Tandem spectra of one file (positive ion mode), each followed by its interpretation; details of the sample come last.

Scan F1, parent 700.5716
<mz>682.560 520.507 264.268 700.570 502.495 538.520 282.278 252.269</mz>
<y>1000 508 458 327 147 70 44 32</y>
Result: Lipid: HexCer 18:1;O2/16:0 (C40H77NO8, [M+H]+). Double-bond positions are not determined. tR 6.2 min.
Peaks:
700.570 C40H78NO8+ (precursor)
682.560 C40H76NO7+ loss of H2O
538.520 C34H68NO3+
520.507 C34H66NO2+
502.495 C34H64NO+
282.278 C18H36NO+
264.268 C18H34N+

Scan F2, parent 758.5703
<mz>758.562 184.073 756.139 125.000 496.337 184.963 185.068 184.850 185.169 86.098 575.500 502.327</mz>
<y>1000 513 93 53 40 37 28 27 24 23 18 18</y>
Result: phosphatidylcholine; PC 34:2; C42H80NO8P; [M+H]+. tR 6.4 min.
Peaks:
758.562 C42H81NO8P+ (precursor)
496.337 C24H51NO7P+
184.073 C5H15NO4P+
125.000 C2H6O4P+

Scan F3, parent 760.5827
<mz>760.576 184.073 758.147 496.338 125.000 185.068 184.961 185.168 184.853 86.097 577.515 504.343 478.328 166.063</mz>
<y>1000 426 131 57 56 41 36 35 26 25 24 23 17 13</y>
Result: Level 3: PC 34:1 | C42H82NO8P | [M+H]+. tR 6.7 min.
Peaks:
504.343 C26H51NO6P+
496.338 C24H51NO7P+
184.073 C5H15NO4P+
125.000 C2H6O4P+
86.097 C5H12N+

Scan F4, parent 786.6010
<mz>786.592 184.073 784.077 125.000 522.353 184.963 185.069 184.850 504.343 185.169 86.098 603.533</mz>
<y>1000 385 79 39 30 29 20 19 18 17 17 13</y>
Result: Level 3: PC 36:2 | C44H84NO8P | [M+H]+. tR 6.8 min.
Peaks:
522.353 C26H53NO7P+
504.343 C26H51NO6P+
184.073 C5H15NO4P+
125.000 C2H6O4P+

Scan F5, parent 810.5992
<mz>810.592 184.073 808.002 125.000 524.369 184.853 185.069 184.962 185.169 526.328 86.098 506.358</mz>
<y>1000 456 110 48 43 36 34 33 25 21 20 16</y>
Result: [M+H]+ of PC 38:4, C46H84NO8P (rule-based lipid annotation). tR 6.9 min.
Peaks:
526.328 C28H49NO6P+
524.369 C26H55NO7P+
184.073 C5H15NO4P+
125.000 C2H6O4P+

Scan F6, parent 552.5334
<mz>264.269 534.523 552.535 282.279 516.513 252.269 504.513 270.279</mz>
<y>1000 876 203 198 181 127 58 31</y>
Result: Level 3: Cer 18:1;O2/17:0 | C35H69NO3 | [M+H]+. tR 7.2 min.
Peaks:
552.535 C35H70NO3+ (precursor)
534.523 C35H68NO2+ loss of H2O
516.513 C35H66NO+ loss of 2 H2O
504.513 C34H66NO+ loss of CH4O2
282.279 C18H36NO+
264.269 C18H34N+
252.269 C17H34N+

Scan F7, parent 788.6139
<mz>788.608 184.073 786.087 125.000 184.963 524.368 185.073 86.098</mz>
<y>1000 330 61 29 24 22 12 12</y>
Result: Level 3: PC 36:1 | C44H86NO8P | [M+H]+. tR 7.3 min.
Peaks:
788.608 C44H87NO8P+ (precursor)
524.368 C26H55NO7P+
184.073 C5H15NO4P+
125.000 C2H6O4P+

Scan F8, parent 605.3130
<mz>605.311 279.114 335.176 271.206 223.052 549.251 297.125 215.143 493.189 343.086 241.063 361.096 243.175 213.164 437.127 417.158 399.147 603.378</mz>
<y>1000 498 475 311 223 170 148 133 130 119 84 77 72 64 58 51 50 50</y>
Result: C33H50O6P2, [M+H]+: Bis (2,4-di-tert-butylphenyl) pentaerythritol diphosphite or an isomer (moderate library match). CC(C)(C)c1ccc(OP2OCC3(CO2)COP(Oc2ccc(C(C)(C)C)cc2C(C)(C)C)OC3)c(C(C)(C)C)c1. tR 7.4 min.
Peaks:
605.311 C33H51O6P2+ (precursor)
271.206 C19H27O+
243.175 C17H23O+
223.052 C11H12O3P+
215.143 C15H19O+
213.164 C16H21+

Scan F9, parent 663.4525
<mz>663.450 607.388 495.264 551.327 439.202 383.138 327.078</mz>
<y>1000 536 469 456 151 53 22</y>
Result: Neutral formula C42H63O4P ([M+H]+); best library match Tris(2,4-di-tert-butylphenyl)phosphate, SMILES CC(C)(C)c1ccc(OP(=O)(Oc2ccc(C(C)(C)C)cc2C(C)(C)C)Oc2ccc(C(C)(C)C)cc2C(C)(C)C)c(C(C)(C)C)c1. tR 7.7 min.
Peaks:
663.450 C42H64O4P+ (precursor)
607.388 C38H56O4P+ loss of C4H8
551.327 C34H48O4P+
495.264 C30H40O4P+
439.202 C26H32O4P+
383.138 C22H24O4P+

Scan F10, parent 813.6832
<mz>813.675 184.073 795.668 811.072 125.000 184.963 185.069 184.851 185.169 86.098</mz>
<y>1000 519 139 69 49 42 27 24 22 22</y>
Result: SM 42:2;O2, C47H93N2O6P, [M+H]+; sphingomyelin by its class-specific fragments. tR 7.7 min.
Peaks:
185.069 C4H14N2O4P+
184.073 C5H15NO4P+
125.000 C2H6O4P+

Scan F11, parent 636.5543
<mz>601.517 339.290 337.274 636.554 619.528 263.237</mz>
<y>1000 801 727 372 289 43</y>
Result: Fragments are those of a diacylglycerol. Mass fits DG 18:1_18:2, C39H70O5, as [M+NH4]+. tR 7.7 min.
Peaks:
636.554 C39H74NO5+ (precursor)
619.528 C39H71O5+ loss of NH3
601.517 C39H69O4+ loss of H2O + NH3
339.290 C21H39O3+
337.274 C21H37O3+
263.237 C18H31O+

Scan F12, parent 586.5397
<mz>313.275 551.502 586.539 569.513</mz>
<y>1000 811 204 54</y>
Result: diacylglycerol; DG 16:0_16:0; C35H68O5; [M+NH4]+. tR 7.9 min.
Peaks:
586.539 C35H72NO5+ (precursor)
569.513 C35H69O5+ loss of NH3
551.502 C35H67O4+ loss of H2O + NH3
313.275 C19H37O3+

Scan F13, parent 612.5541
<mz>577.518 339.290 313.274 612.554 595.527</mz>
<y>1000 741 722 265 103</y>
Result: Head-group and chain ions give diacylglycerol: DG 16:0_18:1, C37H70O5, [M+NH4]+. tR 8.0 min.
Peaks:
612.554 C37H74NO5+ (precursor)
595.527 C37H71O5+ loss of NH3
577.518 C37H69O4+ loss of H2O + NH3
339.290 C21H39O3+
313.274 C19H37O3+

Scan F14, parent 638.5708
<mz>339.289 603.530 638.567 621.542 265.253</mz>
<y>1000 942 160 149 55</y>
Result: Level 3: DG 18:1_18:1 | C39H72O5 | [M+NH4]+. tR 8.1 min.
Peaks:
638.567 C39H76NO5+ (precursor)
621.542 C39H73O5+ loss of NH3
339.289 C21H39O3+
265.253 C18H33O+

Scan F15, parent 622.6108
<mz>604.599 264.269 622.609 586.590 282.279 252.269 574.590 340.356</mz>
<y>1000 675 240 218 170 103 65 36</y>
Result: Lipid: Cer 18:1;O2/22:0 (C40H79NO3, [M+H]+). tR 8.5 min.
Peaks:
622.609 C40H80NO3+ (precursor)
604.599 C40H78NO2+ loss of H2O
586.590 C40H76NO+ loss of 2 H2O
574.590 C39H76NO+ loss of CH4O2
282.279 C18H36NO+
264.269 C18H34N+
252.269 C17H34N+

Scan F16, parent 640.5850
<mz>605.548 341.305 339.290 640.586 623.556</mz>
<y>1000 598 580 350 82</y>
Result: Fragments are those of a diacylglycerol. Mass fits DG 18:0_18:1, C39H74O5, as [M+NH4]+. tR 8.5 min.
Peaks:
640.586 C39H78NO5+ (precursor)
605.548 C39H73O4+ loss of H2O + NH3
341.305 C21H41O3+
339.290 C21H39O3+

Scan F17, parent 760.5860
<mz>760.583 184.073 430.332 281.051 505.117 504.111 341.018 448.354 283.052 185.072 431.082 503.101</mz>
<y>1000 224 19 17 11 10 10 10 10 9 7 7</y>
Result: PC 34:1, C42H82NO8P, [M+H]+; phosphatidylcholine by its class-specific fragments. Sum composition; the individual chains are not resolved. tR 8.7 min.
Peaks:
760.583 C42H83NO8P+ (precursor)
448.354 C24H51NO4P+
184.073 C5H15NO4P+

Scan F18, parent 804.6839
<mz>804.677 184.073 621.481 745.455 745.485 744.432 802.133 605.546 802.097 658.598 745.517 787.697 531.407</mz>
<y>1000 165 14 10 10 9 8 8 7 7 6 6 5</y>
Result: [M+H]+ of PC O-38:0, C46H94NO7P (rule-based lipid annotation). tR 8.7 min.
Peaks:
804.677 C46H95NO7P+ (precursor)
184.073 C5H15NO4P+

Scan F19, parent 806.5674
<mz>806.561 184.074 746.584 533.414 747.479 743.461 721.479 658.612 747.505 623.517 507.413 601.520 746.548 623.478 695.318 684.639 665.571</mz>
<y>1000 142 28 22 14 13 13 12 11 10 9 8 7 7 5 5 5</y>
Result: phosphatidylcholine; PC 38:6; C46H80NO8P; [M+H]+. Only the total of carbons and double bonds is known. tR 8.7 min.
Peaks:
746.548 C44H77NO6P+ loss of C2H4O2
721.479 C41H70O8P+ loss of C5H11N
658.612 C43H80NO3+
623.478 C37H68O5P+
601.520 C39H69O4+
533.414 C33H58O3P+
184.074 C5H15NO4P+

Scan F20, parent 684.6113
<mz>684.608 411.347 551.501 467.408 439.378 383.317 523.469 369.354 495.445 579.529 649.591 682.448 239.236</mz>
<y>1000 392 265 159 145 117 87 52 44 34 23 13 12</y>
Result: Lipid: TG 38:0 (C41H78O6, [M+NH4]+). tR 9.2 min.
Peaks:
684.608 C41H82NO6+ (precursor)
551.501 C35H67O4+
523.469 C33H63O4+
495.445 C31H59O4+
467.408 C29H55O4+
439.378 C27H51O4+
411.347 C25H47O4+
383.317 C23H43O4+
369.354 C27H45+

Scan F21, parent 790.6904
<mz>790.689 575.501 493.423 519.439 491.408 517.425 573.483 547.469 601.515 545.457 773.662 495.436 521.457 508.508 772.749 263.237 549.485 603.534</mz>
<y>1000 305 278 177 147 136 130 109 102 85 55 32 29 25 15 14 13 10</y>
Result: [M+NH4]+ of TG 46:3, C49H88O6 (rule-based lipid annotation). tR 9.7 min.
Peaks:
790.689 C49H92NO6+ (precursor)
773.662 C49H89O6+ loss of NH3
575.501 C37H67O4+
549.485 C35H65O4+
547.469 C35H63O4+
545.457 C35H61O4+
521.457 C33H61O4+
519.439 C33H59O4+
517.425 C33H57O4+
508.508 C33H66NO2+
493.423 C31H57O4+
491.408 C31H55O4+
263.237 C18H31O+

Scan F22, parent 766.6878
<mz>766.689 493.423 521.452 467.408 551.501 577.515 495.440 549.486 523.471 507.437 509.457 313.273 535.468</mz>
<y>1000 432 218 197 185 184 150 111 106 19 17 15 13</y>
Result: triacylglycerol; TG 44:1; C47H88O6; [M+NH4]+. tR 9.9 min.
Peaks:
766.689 C47H92NO6+ (precursor)
551.501 C35H67O4+
549.486 C35H65O4+
523.471 C33H63O4+
495.440 C31H59O4+
493.423 C31H57O4+
467.408 C29H55O4+

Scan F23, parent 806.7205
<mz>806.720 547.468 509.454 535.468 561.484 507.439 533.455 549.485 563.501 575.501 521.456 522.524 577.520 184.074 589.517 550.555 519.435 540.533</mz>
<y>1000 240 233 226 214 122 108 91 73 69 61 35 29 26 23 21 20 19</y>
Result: triacylglycerol; TG 47:2; C50H92O6; [M+NH4]+. tR 10.1 min.
Peaks:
806.720 C50H96NO6+ (precursor)
589.517 C38H69O4+
577.520 C37H69O4+
575.501 C37H67O4+
563.501 C36H67O4+
550.555 C36H72NO2+
549.485 C35H65O4+
547.468 C35H63O4+
540.533 C34H70NO3+
533.455 C34H61O4+
522.524 C34H68NO2+
521.456 C33H61O4+
509.454 C32H61O4+
507.439 C32H59O4+

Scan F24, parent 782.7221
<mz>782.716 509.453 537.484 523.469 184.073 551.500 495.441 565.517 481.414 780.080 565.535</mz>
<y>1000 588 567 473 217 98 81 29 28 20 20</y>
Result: Lipid: TG 45:0 (C48H92O6, [M+NH4]+). tR 10.2 min.
Peaks:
782.716 C48H96NO6+ (precursor)
565.517 C36H69O4+
523.469 C33H63O4+
495.441 C31H59O4+

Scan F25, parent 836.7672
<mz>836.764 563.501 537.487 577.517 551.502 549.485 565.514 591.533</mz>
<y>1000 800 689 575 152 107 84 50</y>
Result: [M+NH4]+ of TG 49:1, C52H98O6 (rule-based lipid annotation). tR 10.5 min.
Peaks:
836.764 C52H102NO6+ (precursor)
591.533 C38H71O4+
577.517 C37H69O4+
563.501 C36H67O4+
551.502 C35H67O4+
549.485 C35H65O4+
537.487 C34H65O4+

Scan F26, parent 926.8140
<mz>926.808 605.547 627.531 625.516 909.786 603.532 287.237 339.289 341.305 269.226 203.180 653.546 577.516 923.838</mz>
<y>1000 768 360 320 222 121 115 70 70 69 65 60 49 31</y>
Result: Level 3: TG 56:5 | C59H104O6 | [M+NH4]+. tR 10.6 min.
Peaks:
926.808 C59H108NO6+ (precursor)
909.786 C59H105O6+ loss of NH3
653.546 C43H73O4+
627.531 C41H71O4+
625.516 C41H69O4+
605.547 C39H73O4+
603.532 C39H71O4+
577.516 C37H69O4+
341.305 C21H41O3+
339.289 C21H39O3+
287.237 C20H31O+
269.226 C20H29+
203.180 C15H23+

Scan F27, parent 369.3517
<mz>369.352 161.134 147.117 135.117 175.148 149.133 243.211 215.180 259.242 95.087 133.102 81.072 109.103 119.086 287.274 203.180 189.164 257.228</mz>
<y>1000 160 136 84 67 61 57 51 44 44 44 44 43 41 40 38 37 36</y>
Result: Ion formula C27H45+; adduct and structure open. Class: Steroids and steroid derivatives. Estimated probability 1.00. tR 10.7 min.
Peaks:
369.352 C27H45+ (precursor)
287.274 C21H35+ loss of C6H10
259.242 C19H31+
257.228 C19H29+
243.211 C18H27+
215.180 C16H23+
203.180 C15H23+
189.164 C14H21+
175.148 C13H19+
161.134 C12H17+
149.133 C11H17+
147.117 C11H15+
135.117 C10H15+
133.102 C10H13+
119.086 C9H11+

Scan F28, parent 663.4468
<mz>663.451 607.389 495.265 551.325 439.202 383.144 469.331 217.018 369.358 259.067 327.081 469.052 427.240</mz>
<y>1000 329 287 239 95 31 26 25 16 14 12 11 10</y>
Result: Tris(2,4-di-tert-butylphenyl)phosphate, CC(C)(C)c1ccc(OP(=O)(Oc2ccc(C(C)(C)C)cc2C(C)(C)C)Oc2ccc(C(C)(C)C)cc2C(C)(C)C)c(C(C)(C)C)c1 or a close isomer (C42H63O4P, [M+H]+). Estimated probability 0.93. tR 13.2 min.
Peaks:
663.451 C42H64O4P+ (precursor)
607.389 C38H56O4P+ loss of C4H8
551.325 C34H48O4P+
495.265 C30H40O4P+
439.202 C26H32O4P+
Chance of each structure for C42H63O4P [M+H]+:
0.47 Tris(2,4-di-tert-butylphenyl)phosphate, CC(C)(C)c1ccc(OP(=O)(Oc2ccc(C(C)(C)C)cc2C(C)(C)C)Oc2ccc(C(C)(C)C)cc2C(C)(C)C)c(C(C)(C)C)c1
0.53 other

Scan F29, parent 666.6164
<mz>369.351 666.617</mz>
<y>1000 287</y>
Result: cholesteryl ester; CE 18:2; C45H76O2; [M+NH4]+. tR 13.2 min.
Peaks:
666.617 C45H80NO2+ (precursor)
369.351 C27H45+

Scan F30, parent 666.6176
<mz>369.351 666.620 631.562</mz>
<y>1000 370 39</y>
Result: Fragments are those of a cholesteryl ester. Mass fits CE 18:2, C45H76O2, as [M+NH4]+. tR 14.6 min.
Peaks:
666.620 C45H80NO2+ (precursor)
369.351 C27H45+

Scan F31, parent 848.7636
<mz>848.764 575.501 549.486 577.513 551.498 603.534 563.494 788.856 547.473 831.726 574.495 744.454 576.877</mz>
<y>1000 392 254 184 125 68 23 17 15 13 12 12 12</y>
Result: triacylglycerol; TG 50:2; C53H98O6; [M+NH4]+. tR 15.1 min.
Peaks:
848.764 C53H102NO6+ (precursor)
603.534 C39H71O4+
575.501 C37H67O4+
549.486 C35H65O4+

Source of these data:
Species: Homo sapiens
Time: baseline before first ECT
Material: blood plasma
Treatment: electroconvulsive therapy
Clinical group: treatment-resistant depression
Method: QTOF positive mode
Study: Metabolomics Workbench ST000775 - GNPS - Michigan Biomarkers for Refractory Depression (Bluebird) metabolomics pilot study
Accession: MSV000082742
